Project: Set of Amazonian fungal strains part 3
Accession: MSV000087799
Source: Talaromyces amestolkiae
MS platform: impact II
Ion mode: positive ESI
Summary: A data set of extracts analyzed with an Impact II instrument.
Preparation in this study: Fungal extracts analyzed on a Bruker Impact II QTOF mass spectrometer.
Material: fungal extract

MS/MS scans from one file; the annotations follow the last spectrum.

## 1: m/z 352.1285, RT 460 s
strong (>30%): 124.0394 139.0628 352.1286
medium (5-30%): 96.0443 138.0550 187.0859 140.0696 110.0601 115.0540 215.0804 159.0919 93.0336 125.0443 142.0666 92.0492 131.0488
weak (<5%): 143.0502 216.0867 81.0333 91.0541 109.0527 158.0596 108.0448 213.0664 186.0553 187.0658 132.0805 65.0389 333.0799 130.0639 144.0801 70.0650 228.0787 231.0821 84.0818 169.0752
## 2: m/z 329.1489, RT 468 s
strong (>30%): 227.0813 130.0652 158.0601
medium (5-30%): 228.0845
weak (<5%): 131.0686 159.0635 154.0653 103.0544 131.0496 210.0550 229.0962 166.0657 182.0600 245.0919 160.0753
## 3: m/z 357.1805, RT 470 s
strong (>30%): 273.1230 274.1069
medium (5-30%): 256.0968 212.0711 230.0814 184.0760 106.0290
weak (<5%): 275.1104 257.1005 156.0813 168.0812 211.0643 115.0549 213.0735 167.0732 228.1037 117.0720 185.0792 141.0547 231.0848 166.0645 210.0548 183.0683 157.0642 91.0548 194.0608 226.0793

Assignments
1 (352.1285): Ion C19H18N3O4+, likely [M+H]+ of C19H17N3O4; structure open. Estimated probability 0.96.
Fragment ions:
- 352.1286 = C19H18N3O4+ (precursor)
- 187.0859 = C11H11N2O+
- 159.0919 = C10H11N2+
- 143.0502 = C10H7O+
- 139.0628 = C7H9NO2+•
- 138.0550 = C7H8NO2+
- 131.0488 = C9H7O+
- 124.0394 = C6H6NO2+
- 115.0540 = C9H7+
- 110.0601 = C6H8NO+
- 96.0443 = C5H6NO+
- 93.0336 = C6H5O+
- 92.0492 = C6H6N+
- 91.0541 = C7H7+
- 81.0333 = C5H5O+
2 (329.1489): Ion C18H21N2O4+, likely [M+H]+ of C18H20N2O4; structure open.
Structure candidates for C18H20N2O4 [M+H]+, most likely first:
- Penipyridone C, CC(C)CC(=O)NC(=O)c1c[nH]c(C(O)c2ccccc2)cc1=O: 0.06
- CC(C)CC(=O)n1cc(C(N)=O)c(=O)cc1C(O)c1ccccc1: 0.06
- not listed: 0.88
Fragment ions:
- 227.0813 = C13H11N2O2+
- 158.0601 = C10H8NO+
- 130.0652 = C9H8N+
3 (357.1805): Ion C20H25N2O4+, likely [M+H]+ of C20H24N2O4; structure open.
Structure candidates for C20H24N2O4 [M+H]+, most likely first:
- CC(C)CC(=O)NC(=O)c1cn(CCO)c(Cc2ccccc2)cc1=O (in silico): 0.13
- not listed: 0.87
Fragment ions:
- 274.1069 = C15H16NO4+
- 273.1230 = C15H17N2O3+
- 256.0968 = C15H14NO3+
- 230.0814 = C13H12NO3+
- 212.0711 = C13H10NO2+
- 184.0760 = C12H10NO+
- 156.0813 = C11H10N+
- 106.0290 = C6H4NO+
